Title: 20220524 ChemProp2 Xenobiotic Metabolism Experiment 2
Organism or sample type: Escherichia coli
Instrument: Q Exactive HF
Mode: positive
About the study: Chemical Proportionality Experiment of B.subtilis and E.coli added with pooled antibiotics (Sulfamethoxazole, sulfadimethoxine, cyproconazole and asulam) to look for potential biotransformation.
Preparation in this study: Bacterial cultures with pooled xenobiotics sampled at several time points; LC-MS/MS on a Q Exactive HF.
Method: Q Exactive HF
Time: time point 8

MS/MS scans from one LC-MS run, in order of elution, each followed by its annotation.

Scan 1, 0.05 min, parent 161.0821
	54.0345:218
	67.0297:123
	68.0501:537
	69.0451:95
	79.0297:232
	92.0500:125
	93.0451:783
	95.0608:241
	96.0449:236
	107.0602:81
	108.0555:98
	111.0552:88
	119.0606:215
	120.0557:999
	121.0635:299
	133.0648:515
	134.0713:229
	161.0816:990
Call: Ion formula C8H9N4+; adduct and structure open. Estimated probability 1.00.
Peak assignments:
  54.0345 C3H4N+
  67.0297 C3H3N2+ (C5H6N2 lost)
  68.0501 C4H6N+ (C4H3N3 lost)
  69.0451 C3H5N2+ (C5H4N2 lost)
  79.0297 C4H3N2+ (C4H6N2 lost)
  92.0500 C6H6N+ (C2H3N3 lost)
  93.0451 C5H5N2+ (C3H4N2 lost)
  95.0608 C5H7N2+ (C3H2N2 lost)
  107.0602 C6H7N2+ (C2H2N2 lost)
  108.0555 C5H6N3+ (C3H3N lost)
  119.0606 C7H7N2+ (CH2N2 lost)
  120.0557 C6H6N3+ (C2H3N lost)
  121.0635 C6H7N3+•
  134.0713 C7H8N3+ (HCN lost)
  161.0816 precursor

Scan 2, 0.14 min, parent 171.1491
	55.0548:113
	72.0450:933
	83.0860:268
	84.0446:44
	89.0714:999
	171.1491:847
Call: Likely formula C9H18N2O ([M+H]+, ion C9H19N2O+). Estimated probability 0.90.
Chance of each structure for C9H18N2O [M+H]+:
  3-Cyclohexyl-1,1-dimethylurea, CN(C)C(=O)NC1CCCCC1, p=28%
  not listed, p=72%
Peak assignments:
  55.0548 C4H7+
  72.0450 C3H6NO+ (C6H13N lost)
  83.0860 C6H11+ (C3H8N2O lost)
  84.0446 C4H6NO+ (C5H13N lost)
  89.0714 C3H9N2O+ (C6H10 lost)
  171.1491 precursor

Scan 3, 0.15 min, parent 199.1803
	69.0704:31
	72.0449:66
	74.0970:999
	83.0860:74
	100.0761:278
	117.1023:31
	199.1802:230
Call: Likely formula C11H22N2O ([M+H]+, ion C11H23N2O+). Class: Organic carbonic acids and derivatives. Estimated probability 0.96.
Chance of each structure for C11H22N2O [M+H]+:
  3-cyclohexyl-1,1-diethylurea, CCN(CC)C(=O)NC1CCCCC1, p=20%
  not listed, p=80%
Peak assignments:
  72.0449 C3H6NO+
  74.0970 C4H12N+
  83.0860 C6H11+
  100.0761 C5H10NO+ (C6H13N lost)
  199.1802 precursor

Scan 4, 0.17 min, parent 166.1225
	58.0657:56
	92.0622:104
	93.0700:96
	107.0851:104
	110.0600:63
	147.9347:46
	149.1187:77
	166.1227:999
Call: Ion formula C10H16NO+; adduct and structure open. Estimated probability 1.00.
Peak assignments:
  58.0657 C3H8N+
  92.0622 C7H8+•
  93.0700 C7H9+ (C3H7NO lost)
  107.0851 C8H11+ (C2H5NO lost)
  110.0600 C6H8NO+ (C4H8 lost)
  166.1227 precursor

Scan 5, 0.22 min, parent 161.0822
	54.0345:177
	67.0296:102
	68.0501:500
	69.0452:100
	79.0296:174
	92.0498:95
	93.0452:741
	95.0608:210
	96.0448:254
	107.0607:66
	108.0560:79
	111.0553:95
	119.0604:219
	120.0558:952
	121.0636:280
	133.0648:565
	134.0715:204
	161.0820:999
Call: Ion formula C8H9N4+; adduct and structure open. Estimated probability 1.00.
Peak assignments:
  54.0345 C3H4N+
  67.0296 C3H3N2+ (C5H6N2 lost)
  68.0501 C4H6N+ (C4H3N3 lost)
  69.0452 C3H5N2+ (C5H4N2 lost)
  79.0296 C4H3N2+ (C4H6N2 lost)
  92.0498 C6H6N+ (C2H3N3 lost)
  93.0452 C5H5N2+ (C3H4N2 lost)
  95.0608 C5H7N2+ (C3H2N2 lost)
  107.0607 C6H7N2+ (C2H2N2 lost)
  108.0560 C5H6N3+ (C3H3N lost)
  119.0604 C7H7N2+ (CH2N2 lost)
  120.0558 C6H6N3+ (C2H3N lost)
  121.0636 C6H7N3+•
  134.0715 C7H8N3+ (HCN lost)
  161.0820 precursor

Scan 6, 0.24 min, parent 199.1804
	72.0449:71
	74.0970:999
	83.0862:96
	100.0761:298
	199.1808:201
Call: Likely formula C11H22N2O ([M+H]+, ion C11H23N2O+). Class: Organic carbonic acids and derivatives. Estimated probability 0.96.
Chance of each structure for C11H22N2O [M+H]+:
  3-cyclohexyl-1,1-diethylurea, CCN(CC)C(=O)NC1CCCCC1, p=20%
  not listed, p=80%
Peak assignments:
  72.0449 C3H6NO+
  74.0970 C4H12N+
  83.0862 C6H11+
  100.0761 C5H10NO+ (C6H13N lost)
  199.1808 precursor

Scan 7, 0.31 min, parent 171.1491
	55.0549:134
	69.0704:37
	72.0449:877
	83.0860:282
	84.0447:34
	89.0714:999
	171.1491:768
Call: Likely formula C9H18N2O ([M+H]+, ion C9H19N2O+). Estimated probability 0.90.
Chance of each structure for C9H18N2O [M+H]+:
  3-Cyclohexyl-1,1-dimethylurea, CN(C)C(=O)NC1CCCCC1, p=28%
  not listed, p=72%
Peak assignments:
  55.0549 C4H7+
  72.0449 C3H6NO+ (C6H13N lost)
  83.0860 C6H11+ (C3H8N2O lost)
  89.0714 C3H9N2O+ (C6H10 lost)
  171.1491 precursor

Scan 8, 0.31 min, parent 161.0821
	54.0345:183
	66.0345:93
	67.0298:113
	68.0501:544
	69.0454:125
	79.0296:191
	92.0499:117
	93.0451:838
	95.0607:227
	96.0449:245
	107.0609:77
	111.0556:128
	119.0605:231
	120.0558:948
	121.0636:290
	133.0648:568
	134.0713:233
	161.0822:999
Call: Ion formula C8H9N4+; adduct and structure open. Estimated probability 1.00.
Peak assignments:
  54.0345 C3H4N+
  66.0345 C4H4N+ (C4H5N3 lost)
  67.0298 C3H3N2+ (C5H6N2 lost)
  68.0501 C4H6N+ (C4H3N3 lost)
  69.0454 C3H5N2+ (C5H4N2 lost)
  79.0296 C4H3N2+ (C4H6N2 lost)
  92.0499 C6H6N+ (C2H3N3 lost)
  93.0451 C5H5N2+ (C3H4N2 lost)
  95.0607 C5H7N2+ (C3H2N2 lost)
  107.0609 C6H7N2+ (C2H2N2 lost)
  119.0605 C7H7N2+ (CH2N2 lost)
  120.0558 C6H6N3+ (C2H3N lost)
  121.0636 C6H7N3+•
  134.0713 C7H8N3+ (HCN lost)
  161.0822 precursor

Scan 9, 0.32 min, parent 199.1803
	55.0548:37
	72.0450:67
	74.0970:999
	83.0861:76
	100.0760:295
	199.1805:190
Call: Likely formula C11H22N2O ([M+H]+, ion C11H23N2O+). Class: Organic carbonic acids and derivatives. Estimated probability 0.96.
Chance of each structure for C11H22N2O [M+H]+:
  3-cyclohexyl-1,1-diethylurea, CCN(CC)C(=O)NC1CCCCC1, p=20%
  not listed, p=80%
Peak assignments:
  72.0450 C3H6NO+
  74.0970 C4H12N+
  83.0861 C6H11+
  100.0760 C5H10NO+ (C6H13N lost)
  199.1805 precursor

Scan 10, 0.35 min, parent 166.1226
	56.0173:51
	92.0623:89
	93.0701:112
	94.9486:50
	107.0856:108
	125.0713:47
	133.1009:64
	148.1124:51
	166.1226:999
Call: Ion formula C10H16NO+; adduct and structure open. Estimated probability 1.00.
Peak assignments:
  92.0623 C7H8+•
  93.0701 C7H9+ (C3H7NO lost)
  107.0856 C8H11+ (C2H5NO lost)
  148.1124 C10H14N+ (H2O lost)
  166.1226 precursor

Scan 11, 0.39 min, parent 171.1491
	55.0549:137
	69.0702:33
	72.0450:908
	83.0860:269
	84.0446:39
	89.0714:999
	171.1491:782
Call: Likely formula C9H18N2O ([M+H]+, ion C9H19N2O+). Estimated probability 0.90.
Chance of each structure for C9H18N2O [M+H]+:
  3-Cyclohexyl-1,1-dimethylurea, CN(C)C(=O)NC1CCCCC1, p=28%
  not listed, p=72%
Peak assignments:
  55.0549 C4H7+
  72.0450 C3H6NO+ (C6H13N lost)
  83.0860 C6H11+ (C3H8N2O lost)
  89.0714 C3H9N2O+ (C6H10 lost)
  171.1491 precursor

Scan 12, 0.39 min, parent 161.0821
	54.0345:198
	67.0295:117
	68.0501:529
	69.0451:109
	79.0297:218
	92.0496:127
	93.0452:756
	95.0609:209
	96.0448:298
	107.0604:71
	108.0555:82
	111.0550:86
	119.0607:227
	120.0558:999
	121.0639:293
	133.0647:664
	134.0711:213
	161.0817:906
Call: Ion formula C8H9N4+; adduct and structure open. Estimated probability 1.00.
Peak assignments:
  54.0345 C3H4N+
  67.0295 C3H3N2+ (C5H6N2 lost)
  68.0501 C4H6N+ (C4H3N3 lost)
  69.0451 C3H5N2+ (C5H4N2 lost)
  79.0297 C4H3N2+ (C4H6N2 lost)
  92.0496 C6H6N+ (C2H3N3 lost)
  93.0452 C5H5N2+ (C3H4N2 lost)
  95.0609 C5H7N2+ (C3H2N2 lost)
  107.0604 C6H7N2+ (C2H2N2 lost)
  108.0555 C5H6N3+ (C3H3N lost)
  119.0607 C7H7N2+ (CH2N2 lost)
  120.0558 C6H6N3+ (C2H3N lost)
  121.0639 C6H7N3+•
  134.0711 C7H8N3+ (HCN lost)
  161.0817 precursor

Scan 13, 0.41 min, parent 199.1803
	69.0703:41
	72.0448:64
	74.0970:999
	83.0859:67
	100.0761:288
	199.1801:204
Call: Likely formula C11H22N2O ([M+H]+, ion C11H23N2O+). Class: Organic carbonic acids and derivatives. Estimated probability 0.96.
Chance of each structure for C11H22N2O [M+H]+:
  3-cyclohexyl-1,1-diethylurea, CCN(CC)C(=O)NC1CCCCC1, p=20%
  not listed, p=80%
Peak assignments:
  69.0703 C5H9+
  72.0448 C3H6NO+
  74.0970 C4H12N+
  83.0859 C6H11+
  100.0761 C5H10NO+ (C6H13N lost)
  199.1801 precursor

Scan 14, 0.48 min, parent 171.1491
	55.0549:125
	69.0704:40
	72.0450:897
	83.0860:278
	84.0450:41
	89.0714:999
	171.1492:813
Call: Likely formula C9H18N2O ([M+H]+, ion C9H19N2O+). Estimated probability 0.90.
Chance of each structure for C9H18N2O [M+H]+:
  3-Cyclohexyl-1,1-dimethylurea, CN(C)C(=O)NC1CCCCC1, p=28%
  not listed, p=72%
Peak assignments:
  55.0549 C4H7+
  72.0450 C3H6NO+ (C6H13N lost)
  83.0860 C6H11+ (C3H8N2O lost)
  84.0450 C4H6NO+ (C5H13N lost)
  89.0714 C3H9N2O+ (C6H10 lost)
  171.1492 precursor

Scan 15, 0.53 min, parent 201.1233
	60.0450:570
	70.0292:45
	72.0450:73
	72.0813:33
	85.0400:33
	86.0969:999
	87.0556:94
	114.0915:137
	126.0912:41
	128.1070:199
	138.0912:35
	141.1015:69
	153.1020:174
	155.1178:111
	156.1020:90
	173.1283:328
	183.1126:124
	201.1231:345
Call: Likely formula C9H16N2O3 ([M+H]+, ion C9H17N2O3+). Class: Carboxylic acids and derivatives. Estimated probability 0.90.
Chance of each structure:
  CC(C)CC1N=C(O)C(CO)N=C1O as [M+H]+, p=30%
  Cyclo-(Ile-Ser), CCC(C)C1NC(=O)C(CO)NC1=O as [M+H]+, p=14%
  Serylleucine, CC(C)CC(NC(=O)C(N)CO)C(=O)O as [M+H-H2O]+, p=5%
  not listed, p=51%
Peak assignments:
  60.0450 C2H6NO+
  70.0292 C3H4NO+
  72.0450 C3H6NO+
  86.0969 C5H12N+
  87.0556 C3H7N2O+
  114.0915 C6H12NO+ (C3H5NO2 lost)
  126.0912 C7H12NO+ (C2H5NO2 lost)
  128.1070 C7H14NO+ (C2H3NO2 lost)
  141.1015 C7H13N2O+ (C2H4O2 lost)
  153.1020 C8H13N2O+ (CH4O2 lost)
  155.1178 C8H15N2O+ (CH2O2 lost)
  156.1020 C8H14NO2+ (CH3NO lost)
  173.1283 C8H17N2O2+ (CO lost)
  183.1126 C9H15N2O2+ (H2O lost)
  201.1231 precursor

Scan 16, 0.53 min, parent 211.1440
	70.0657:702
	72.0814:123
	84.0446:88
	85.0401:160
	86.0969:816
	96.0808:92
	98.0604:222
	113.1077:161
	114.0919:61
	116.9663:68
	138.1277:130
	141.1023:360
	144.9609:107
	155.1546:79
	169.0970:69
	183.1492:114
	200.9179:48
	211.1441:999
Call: Likely formula C11H18N2O2 ([M+H]+, ion C11H19N2O2+). Class: Carboxylic acids and derivatives. Estimated probability 0.97.
Chance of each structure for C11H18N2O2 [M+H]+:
  Cyclo(proline-leucine), CC(C)CC1NC(=O)C2CCCN2C1=O, p=14%
  3-butan-2-yl-6-cyclopropylpiperazine-2,5-dione, CCC(C)C1NC(=O)C(C2CC2)NC1=O, p=6%
  3-cyclopropyl-6-(2-methylpropyl)piperazine-2,5-dione, CC(C)CC1NC(=O)C(C2CC2)NC1=O, p=6%
  C=CCC1NC(=O)C(CC(C)C)NC1=O (in silico), p=5%
  not listed, p=69%
Peak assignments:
  70.0657 C4H8N+
  72.0814 C4H10N+
  84.0446 C4H6NO+
  85.0401 C3H5N2O+
  86.0969 C5H12N+
  96.0808 C6H10N+
  98.0604 C5H8NO+
  113.1077 C6H13N2+ (C5H6O2 lost)
  114.0919 C6H12NO+ (C5H7NO lost)
  138.1277 C9H16N+ (C2H3NO2 lost)
  141.1023 C7H13N2O+ (C4H6O lost)
  155.1546 C9H19N2+ (C2O2 lost)
  169.0970 C8H13N2O2+ (C3H6 lost)
  183.1492 C10H19N2O+ (CO lost)
  211.1441 precursor

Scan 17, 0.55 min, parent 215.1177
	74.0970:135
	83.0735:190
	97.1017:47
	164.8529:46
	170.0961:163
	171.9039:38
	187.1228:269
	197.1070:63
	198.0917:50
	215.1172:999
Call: Ion formula C13H15N2O+; adduct and structure open. Estimated probability 0.95.
Peak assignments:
  170.0961 C12H12N+ (CH3NO lost)
  187.1228 C12H15N2+ (CO lost)
  197.1070 C13H13N2+ (H2O lost)
  198.0917 C13H12NO+ (NH3 lost)
  215.1172 precursor

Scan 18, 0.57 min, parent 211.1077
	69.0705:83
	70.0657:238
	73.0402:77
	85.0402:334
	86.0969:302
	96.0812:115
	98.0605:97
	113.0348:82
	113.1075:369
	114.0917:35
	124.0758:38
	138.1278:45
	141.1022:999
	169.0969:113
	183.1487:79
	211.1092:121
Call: Ion formula C10H15N2O3+; adduct and structure open. Class: Carboxylic acids and derivatives. Estimated probability 0.99.
Peak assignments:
  69.0705 C5H9+
  70.0657 C4H8N+
  73.0402 C2H5N2O+
  85.0402 C3H5N2O+
  86.0969 C5H12N+
  96.0812 C6H10N+
  98.0605 C5H8NO+
  113.0348 C4H5N2O2+ (C6H10O lost)
  113.1075 C6H13N2+ (C4H2O3 lost)
  141.1022 C7H13N2O+ (C3H2O2 lost)
  169.0969 C8H13N2O2+ (C2H2O lost)
  211.1092 precursor

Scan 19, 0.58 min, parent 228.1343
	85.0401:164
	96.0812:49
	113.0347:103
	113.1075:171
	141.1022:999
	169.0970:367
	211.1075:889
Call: Likely formula C10H17N3O3 ([M+H]+, ion C10H18N3O3+). Class: Carboxylic acids and derivatives. Estimated probability 0.90.
Chance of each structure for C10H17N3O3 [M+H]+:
  Cordycedipeptide A, CCC(C)C1NC(=O)C(CC(N)=O)NC1=O, p=39%
  CC(C)CC1NC(=O)C(CC(N)=O)NC1=O, p=20%
  not listed, p=41%
Peak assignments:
  85.0401 C3H5N2O+
  96.0812 C6H10N+
  113.0347 C4H5N2O2+
  113.1075 C6H13N2+
  141.1022 C7H13N2O+ (C3H5NO2 lost)
  169.0970 C8H13N2O2+ (C2H5NO lost)
  211.1075 C10H15N2O3+ (NH3 lost)

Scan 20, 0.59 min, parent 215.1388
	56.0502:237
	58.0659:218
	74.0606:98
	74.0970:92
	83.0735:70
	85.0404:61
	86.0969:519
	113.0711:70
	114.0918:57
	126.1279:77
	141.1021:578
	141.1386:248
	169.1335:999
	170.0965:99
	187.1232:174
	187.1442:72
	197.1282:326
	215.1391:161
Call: Likely formula C10H18N2O3 ([M+H]+, ion C10H19N2O3+). Estimated probability 0.98.
Chance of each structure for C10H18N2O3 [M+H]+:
  CC(C)CC1NC(=O)C(C(C)O)NC1=O, p=20%
  3-butan-2-yl-6-(1-hydroxyethyl)piperazine-2,5-dione, CCC(C)C1NC(=O)C(C(C)O)NC1=O (in silico), p=8%
  not listed, p=72%
Peak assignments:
  56.0502 C3H6N+
  58.0659 C3H8N+
  74.0606 C3H8NO+
  74.0970 C4H12N+
  85.0404 C3H5N2O+
  86.0969 C5H12N+
  113.0711 C5H9N2O+
  114.0918 C6H12NO+
  126.1279 C8H16N+ (C2H3NO3 lost)
  141.1021 C7H13N2O+ (C3H6O2 lost)
  141.1386 C8H17N2+ (C2H2O3 lost)
  169.1335 C9H17N2O+ (CH2O2 lost)
  187.1442 C9H19N2O2+ (CO lost)
  197.1282 C10H17N2O2+ (H2O lost)
  215.1391 precursor

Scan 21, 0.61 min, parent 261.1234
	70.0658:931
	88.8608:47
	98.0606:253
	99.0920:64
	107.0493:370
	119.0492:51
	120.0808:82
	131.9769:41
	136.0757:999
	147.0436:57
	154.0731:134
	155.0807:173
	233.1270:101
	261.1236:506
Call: [M+H]+ of cyclo(tyrosyl-prolyl) (C14H16N2O3); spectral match. O=C1C(Cc2ccc(O)cc2)N=C(O)C2CCCN12. (Carboxylic acids and derivatives).
Peak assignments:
  70.0658 C4H8N+ pyrrolinium (proline/pyrrolidine immonium)
  98.0606 C5H8NO+
  107.0493 C7H7O+ hydroxybenzyl
  119.0492 C8H7O+
  136.0757 C8H10NO+ tyrosine immonium
  147.0436 C9H7O2+
  154.0731 C7H10N2O2+•
  155.0807 C7H11N2O2+ from *C1N=C(O)C2CCCN2C1=O
  261.1236 precursor

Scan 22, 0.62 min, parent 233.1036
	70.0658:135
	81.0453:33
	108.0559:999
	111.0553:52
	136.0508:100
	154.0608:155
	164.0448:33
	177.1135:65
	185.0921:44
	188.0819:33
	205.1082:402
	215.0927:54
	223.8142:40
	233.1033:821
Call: Likely formula C11H12N4O2 ([M+H]+, ion C11H13N4O2+). Class: Carboxylic acids and derivatives. Estimated probability 0.99.
Chance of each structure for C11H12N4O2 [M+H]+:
  O=C1C(=Cc2cnc[nH]2)N=C(O)C2CCCN12 (in silico), p=21%
  not listed, p=79%
Peak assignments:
  70.0658 C4H8N+
  108.0559 C5H6N3+
  111.0553 C5H7N2O+
  136.0508 C6H6N3O+ (C5H7NO lost)
  154.0608 C6H8N3O2+ (C5H5N lost)
  205.1082 C10H13N4O+ (CO lost)
  215.0927 C11H11N4O+ (H2O lost)
  233.1033 precursor

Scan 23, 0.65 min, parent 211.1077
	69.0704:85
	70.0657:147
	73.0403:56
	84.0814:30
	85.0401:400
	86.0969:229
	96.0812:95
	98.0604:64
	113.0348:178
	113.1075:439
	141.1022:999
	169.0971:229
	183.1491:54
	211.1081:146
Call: Ion formula C10H15N2O3+; adduct and structure open. Estimated probability 0.99.
Peak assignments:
  69.0704 C5H9+
  70.0657 C4H8N+
  73.0403 C2H5N2O+
  85.0401 C3H5N2O+
  86.0969 C5H12N+
  96.0812 C6H10N+
  98.0604 C5H8NO+
  113.0348 C4H5N2O2+ (C6H10O lost)
  113.1075 C6H13N2+ (C4H2O3 lost)
  141.1022 C7H13N2O+ (C3H2O2 lost)
  169.0971 C8H13N2O2+ (C2H2O lost)
  211.1081 precursor

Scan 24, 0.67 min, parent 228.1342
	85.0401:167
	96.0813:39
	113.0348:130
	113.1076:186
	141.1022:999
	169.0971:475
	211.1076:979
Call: Likely formula C10H17N3O3 ([M+H]+, ion C10H18N3O3+). Class: Carboxylic acids and derivatives. Estimated probability 0.90.
Chance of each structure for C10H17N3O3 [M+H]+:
  Cordycedipeptide A, CCC(C)C1NC(=O)C(CC(N)=O)NC1=O, p=39%
  CC(C)CC1NC(=O)C(CC(N)=O)NC1=O, p=20%
  not listed, p=41%
Peak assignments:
  85.0401 C3H5N2O+
  113.0348 C4H5N2O2+
  113.1076 C6H13N2+
  141.1022 C7H13N2O+ (C3H5NO2 lost)
  169.0971 C8H13N2O2+ (C2H5NO lost)
  211.1076 C10H15N2O3+ (NH3 lost)

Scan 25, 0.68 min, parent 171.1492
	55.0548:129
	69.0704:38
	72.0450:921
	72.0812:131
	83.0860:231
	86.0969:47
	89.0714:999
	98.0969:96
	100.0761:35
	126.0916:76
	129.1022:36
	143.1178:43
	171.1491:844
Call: Likely formula C9H18N2O ([M+H]+, ion C9H19N2O+). Estimated probability 0.94.
Chance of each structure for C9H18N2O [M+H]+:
  3-Cyclohexyl-1,1-dimethylurea, CN(C)C(=O)NC1CCCCC1, p=38%
  not listed, p=62%
Peak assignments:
  55.0548 C4H7+
  72.0450 C3H6NO+ (C6H13N lost)
  72.0812 C4H10N+ (C5H9NO lost)
  83.0860 C6H11+ (C3H8N2O lost)
  86.0969 C5H12N+ (C4H7NO lost)
  89.0714 C3H9N2O+ (C6H10 lost)
  98.0969 C6H12N+ (C3H7NO lost)
  126.0916 C7H12NO+ (C2H7N lost)
  143.1178 C7H15N2O+ (C2H4 lost)
  171.1491 precursor

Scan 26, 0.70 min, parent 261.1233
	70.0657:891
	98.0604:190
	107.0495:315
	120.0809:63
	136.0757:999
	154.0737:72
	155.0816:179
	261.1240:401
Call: cyclo(tyrosyl-prolyl), C14H16N2O3, [M+H]+, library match (level 2). SMILES O=C1C(Cc2ccc(O)cc2)N=C(O)C2CCCN12 Regioisomers cannot be ruled out by MS2. (Organic acids and derivatives > Carboxylic acids and derivatives).
Peak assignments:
  70.0657 C4H8N+ pyrrolinium (proline/pyrrolidine immonium)
  98.0604 C5H8NO+
  107.0495 C7H7O+ hydroxybenzyl
  136.0757 C8H10NO+ tyrosine immonium
  155.0816 C7H11N2O2+ from *C1N=C(O)C2CCCN2C1=O
  261.1240 precursor

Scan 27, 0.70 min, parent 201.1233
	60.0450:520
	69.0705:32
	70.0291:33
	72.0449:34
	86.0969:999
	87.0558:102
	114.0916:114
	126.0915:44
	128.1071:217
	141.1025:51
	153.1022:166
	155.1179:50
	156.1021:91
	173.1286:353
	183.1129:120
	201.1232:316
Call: Likely formula C9H16N2O3 ([M+H]+, ion C9H17N2O3+). Class: Carboxylic acids and derivatives. Estimated probability 0.90.
Chance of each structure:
  CC(C)CC1N=C(O)C(CO)N=C1O as [M+H]+, p=30%
  Cyclo-(Ile-Ser), CCC(C)C1NC(=O)C(CO)NC1=O as [M+H]+, p=14%
  Serylleucine, CC(C)CC(NC(=O)C(N)CO)C(=O)O as [M+H-H2O]+, p=5%
  not listed, p=51%
Peak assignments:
  60.0450 C2H6NO+
  86.0969 C5H12N+
  87.0558 C3H7N2O+
  114.0916 C6H12NO+ (C3H5NO2 lost)
  126.0915 C7H12NO+ (C2H5NO2 lost)
  128.1071 C7H14NO+ (C2H3NO2 lost)
  141.1025 C7H13N2O+ (C2H4O2 lost)
  153.1022 C8H13N2O+ (CH4O2 lost)
  155.1179 C8H15N2O+ (CH2O2 lost)
  156.1021 C8H14NO2+ (CH3NO lost)
  173.1286 C8H17N2O2+ (CO lost)
  183.1129 C9H15N2O2+ (H2O lost)
  201.1232 precursor

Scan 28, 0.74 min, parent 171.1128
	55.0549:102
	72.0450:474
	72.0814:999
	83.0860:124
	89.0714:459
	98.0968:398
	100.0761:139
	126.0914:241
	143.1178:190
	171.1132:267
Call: Ion formula C8H15N2O2+; adduct and structure open. Estimated probability 1.00.
Peak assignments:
  55.0549 C4H7+
  72.0450 C3H6NO+ (C5H9NO lost)
  72.0814 C4H10N+ (C4H5NO2 lost)
  83.0860 C6H11+ (C2H4N2O2 lost)
  89.0714 C3H9N2O+ (C5H6O lost)
  98.0968 C6H12N+ (C2H3NO2 lost)
  100.0761 C5H10NO+ (C3H5NO lost)
  126.0914 C7H12NO+ (CH3NO lost)
  143.1178 C7H15N2O+ (CO lost)
  171.1132 precursor

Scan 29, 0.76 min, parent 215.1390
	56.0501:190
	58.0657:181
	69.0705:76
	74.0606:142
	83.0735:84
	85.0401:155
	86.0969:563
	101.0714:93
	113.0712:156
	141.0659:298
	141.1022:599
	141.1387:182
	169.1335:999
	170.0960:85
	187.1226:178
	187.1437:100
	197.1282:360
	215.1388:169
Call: Likely formula C10H18N2O3 ([M+H]+, ion C10H19N2O3+). Estimated probability 0.99.
Chance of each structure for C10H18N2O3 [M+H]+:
  CC(C)CC1NC(=O)C(C(C)O)NC1=O, p=20%
  3-butan-2-yl-6-(1-hydroxyethyl)piperazine-2,5-dione, CCC(C)C1NC(=O)C(C(C)O)NC1=O (in silico), p=8%
  not listed, p=72%
Peak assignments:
  56.0501 C3H6N+
  58.0657 C3H8N+
  69.0705 C5H9+
  74.0606 C3H8NO+
  85.0401 C3H5N2O+
  86.0969 C5H12N+
  101.0714 C4H9N2O+
  113.0712 C5H9N2O+
  141.0659 C6H9N2O2+ (C4H10O lost)
  141.1022 C7H13N2O+ (C3H6O2 lost)
  141.1387 C8H17N2+ (C2H2O3 lost)
  169.1335 C9H17N2O+ (CH2O2 lost)
  187.1437 C9H19N2O2+ (CO lost)
  197.1282 C10H17N2O2+ (H2O lost)
  215.1388 precursor
